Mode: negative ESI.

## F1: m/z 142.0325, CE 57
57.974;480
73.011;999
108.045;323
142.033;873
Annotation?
The ion is C6H8NOS-. RT 0.6 min.
Annotated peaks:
  57.974: CNS- loss of C5H8O
  73.011: C3H5S- loss of C3H3NO
  108.045: C6H6NO- loss of H2S
  142.033: C6H8NOS- (precursor)

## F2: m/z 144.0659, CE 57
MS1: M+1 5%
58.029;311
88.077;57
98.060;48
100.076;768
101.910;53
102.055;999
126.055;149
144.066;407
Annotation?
Putatively 4-acetamidobutanoate (C6H11NO3, [M-H]-): CC(O)=NCCCC(=O)O. RT 0.7 min.
Annotated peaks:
  58.029: C2H4NO- loss of C4H6O2
  98.060: C5H8NO- loss of CH2O2
  100.076: C5H10NO- loss of CO2
  102.055: C4H8NO2- loss of C2H2O
  126.055: C6H8NO2- loss of H2O
  144.066: C6H10NO3- (precursor)

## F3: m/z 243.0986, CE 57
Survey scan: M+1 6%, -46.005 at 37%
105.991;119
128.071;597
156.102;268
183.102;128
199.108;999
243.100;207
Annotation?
Tentative composition C10H15N2O5-. RT 1.3 min.
Annotated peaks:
  128.071: C6H10NO2-
  156.102: C8H14NO2- loss of C2HNO3
  199.108: C9H15N2O3- loss of CO2

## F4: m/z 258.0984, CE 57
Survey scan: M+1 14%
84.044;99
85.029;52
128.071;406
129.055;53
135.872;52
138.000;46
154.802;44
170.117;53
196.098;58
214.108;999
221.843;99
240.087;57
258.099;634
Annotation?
Tentative composition C11H16NO6-. RT 1.3 min.
Annotated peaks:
  84.044: C4H6NO-
  85.029: C4H5O2-
  128.071: C6H10NO2-
  129.055: C6H9O3-
  170.117: C9H16NO2- loss of C2O4
  196.098: C10H14NO3- loss of CH2O3
  214.108: C10H16NO4- loss of CO2
  240.087: C11H14NO5- loss of H2O
  258.099: C11H16NO6- (precursor)
Possible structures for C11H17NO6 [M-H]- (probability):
  2-(oxane-2-carbonylamino)pentanedioic acid, O=C(O)CCC(NC(=O)C1CCCCO1)C(=O)O 5%
  O=C(O)CCC(C(=O)O)N1CCCCC1C(=O)O (in silico) 4%
  2-[(2-methyloxolane-2-carbonyl)amino]pentanedioic acid, CC1(C(=O)NC(CCC(=O)O)C(=O)O)CCCO1 4%
  other 87%

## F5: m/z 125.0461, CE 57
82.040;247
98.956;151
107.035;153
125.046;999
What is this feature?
Likely formula C4H6N4O ([M-H]-, ion C4H5N4O-). RT 1.5 min.
Annotated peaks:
  82.040: C3H4N3- loss of HNCO
  107.035: C4H3N4- loss of H2O
  125.046: C4H5N4O- (precursor)
Possible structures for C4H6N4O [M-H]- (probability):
  5-Aminoimidazole-4-carboxamide, NC(=O)c1nc[nH]c1N 48%
  1H-imidazol-5-ylurea, NC(=O)Nc1cnc[nH]1 4%
  other 48%

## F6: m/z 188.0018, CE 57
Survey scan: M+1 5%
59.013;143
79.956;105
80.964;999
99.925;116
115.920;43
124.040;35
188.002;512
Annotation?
Likely formula C6H7NO4S ([M-H]-, ion C6H6NO4S-). RT 1.8 min.
Annotated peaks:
  59.013: C2H3O2-
  80.964: HO3S-
  188.002: C6H6NO4S- (precursor)

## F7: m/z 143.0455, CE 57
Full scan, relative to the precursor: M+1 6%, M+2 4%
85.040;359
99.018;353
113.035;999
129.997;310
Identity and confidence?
Likely formula C5H8N2O3 ([M-H]-, ion C5H7N2O3-). RT 1.8 min.
Annotated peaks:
  85.040: C3H5N2O- loss of C2H2O2
  99.018: C3H3N2O2- loss of C2H4O
  113.035: C4H5N2O2- loss of CH2O
Possible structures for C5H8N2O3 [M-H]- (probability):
  3-(hydroxymethyl)piperazine-2,5-dione, O=C1CNC(=O)C(CO)N1 21%
  3-(2-hydroxyethyl)imidazolidine-2,4-dione, O=C1CNC(=O)N1CCO 5%
  other 74%

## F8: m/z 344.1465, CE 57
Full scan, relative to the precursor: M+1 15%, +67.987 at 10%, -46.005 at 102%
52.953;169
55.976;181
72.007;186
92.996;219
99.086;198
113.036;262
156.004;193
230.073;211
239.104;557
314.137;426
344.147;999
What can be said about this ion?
The ion is C14H22N3O7-. This ion alone may not settle the call. RT 2.2 min.
Annotated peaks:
  72.007: C2H2NO2-
  113.036: C4H5N2O2-
  156.004: C4H2N3O4-
  239.104: C11H15N2O4-
  314.137: C13H20N3O6- loss of CH2O
  344.147: C14H22N3O7- (precursor)

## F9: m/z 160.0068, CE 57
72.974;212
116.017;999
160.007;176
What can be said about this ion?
Likely formula C5H7NO3S ([M-H]-, ion C5H6NO3S-). RT 2.2 min.
Annotated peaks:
  72.974: C2HOS- loss of C3H5NO2
  116.017: C4H6NOS- loss of CO2
  160.007: C5H6NO3S- (precursor)
Possible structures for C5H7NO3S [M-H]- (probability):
  5-oxothiomorpholine-3-carboxylic acid, O=C1CSCC(C(=O)O)N1 14%
  3-sulfanylidenemorpholine-2-carboxylic acid, O=C(O)C1OCCNC1=S 3%
  other 83%

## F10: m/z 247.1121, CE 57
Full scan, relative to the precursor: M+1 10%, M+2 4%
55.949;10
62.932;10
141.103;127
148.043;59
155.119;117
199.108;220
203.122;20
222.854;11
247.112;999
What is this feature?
The ion is C10H19N2O3S-. RT 2.4 min.
Annotated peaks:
  141.103: C7H13N2O-
  148.043: C5H10NO2S- loss of C5H9NO
  155.119: C8H15N2O- loss of C2H4O2S
  199.108: C9H15N2O3- loss of CH4S
  203.122: C9H19N2OS- loss of CO2
  247.112: C10H19N2O3S- (precursor)

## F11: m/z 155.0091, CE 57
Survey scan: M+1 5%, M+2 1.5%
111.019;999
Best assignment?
Likely formula C5H4N2O4 ([M-H]-, ion C5H3N2O4-). RT 2.5 min.
Annotated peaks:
  111.019: C4H3N2O2- loss of CO2
Possible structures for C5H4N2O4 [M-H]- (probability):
  Orotic acid, O=C(O)c1cc(O)nc(O)n1 36%
  other 64%

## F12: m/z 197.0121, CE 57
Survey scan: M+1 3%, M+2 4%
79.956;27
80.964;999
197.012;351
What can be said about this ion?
Likely formula C5H10O6S ([M-H]-, ion C5H9O6S-). RT 2.5 min.
Annotated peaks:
  80.964: HO3S-
  197.012: C5H9O6S- (precursor)
Possible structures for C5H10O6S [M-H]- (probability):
  2-hydroxy-5-sulfopentanoic acid, O=C(O)C(O)CCCS(=O)(=O)O 9%
  5-hydroxy-3-sulfopentanoic acid, O=C(O)CC(CCO)S(=O)(=O)O 4%
  3-hydroxy-4-methoxy-4-oxobutane-1-sulfonic acid, COC(=O)C(O)CCS(=O)(=O)O 3%
  O=C(O)CCCC(O)S(=O)(=O)O (in silico) 3%
  other 81%

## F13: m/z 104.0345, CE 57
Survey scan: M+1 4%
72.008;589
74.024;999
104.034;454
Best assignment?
Likely formula C3H7NO3 ([M-H]-, ion C3H6NO3-). RT 2.8 min.
Annotated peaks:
  72.008: C2H2NO2- loss of CH4O
  74.024: C2H4NO2- loss of CH2O
  104.034: C3H6NO3- (precursor)
Possible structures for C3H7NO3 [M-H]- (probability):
  SERINE, NC(CO)C(=O)O 48%
  2,3-dihydroxypropanamide, NC(=O)C(O)CO 13%
  other 39%

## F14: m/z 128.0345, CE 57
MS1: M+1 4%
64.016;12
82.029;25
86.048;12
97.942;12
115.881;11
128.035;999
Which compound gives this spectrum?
The ion is C5H6NO3-. RT 2.8 min.
Annotated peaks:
  82.029: C4H4NO- loss of CH2O2
  128.035: C5H6NO3- (precursor)

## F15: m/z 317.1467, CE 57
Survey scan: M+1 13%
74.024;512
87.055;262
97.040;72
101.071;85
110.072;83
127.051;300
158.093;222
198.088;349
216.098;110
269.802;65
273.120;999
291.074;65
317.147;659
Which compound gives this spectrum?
Likely formula C12H22N4O6 ([M-H]-, ion C12H21N4O6-). RT 2.9 min.
Annotated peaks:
  74.024: C2H4NO2-
  87.055: C3H7N2O-
  97.040: C4H5N2O-
  101.071: C4H9N2O-
  110.072: C5H8N3-
  127.051: C5H7N2O2-
  158.093: C6H12N3O2-
  198.088: C8H12N3O3-
  216.098: C8H14N3O4-
  273.120: C10H17N4O5- loss of C2H4O
  317.147: C12H21N4O6- (precursor)
Possible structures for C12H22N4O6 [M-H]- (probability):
  Ala-Gln-Thr, CC(N)C(=O)NC(CCC(N)=O)C(=O)NC(C(=O)O)C(C)O 7%
  Gln-Ala-Thr, CC(NC(=O)C(N)CCC(N)=O)C(=O)NC(C(=O)O)C(C)O 3%
  other 90%

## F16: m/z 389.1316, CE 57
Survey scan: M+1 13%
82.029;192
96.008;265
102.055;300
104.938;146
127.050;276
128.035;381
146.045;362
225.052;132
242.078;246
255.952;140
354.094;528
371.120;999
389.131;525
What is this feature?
The ion is C14H21N4O9-. RT 3.0 min.
Annotated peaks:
  82.029: C4H4NO-
  96.008: C4H2NO2-
  102.055: C4H8NO2-
  127.050: C5H7N2O2-
  128.035: C5H6NO3-
  146.045: C5H8NO4-
  354.094: C14H16N3O8- loss of H2O + NH3
  371.120: C14H19N4O8- loss of H2O
  389.131: C14H21N4O9- (precursor)

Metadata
Instrument: Thermo Q Exactive HF hybrid Orbitrap
Medium: Brain Heart Infusion
Material: bacterial growth medium
Run type: medium control
Dose: 20 µM
Run details: factor: Azithromycin; sample source: bacterial growth media
Title: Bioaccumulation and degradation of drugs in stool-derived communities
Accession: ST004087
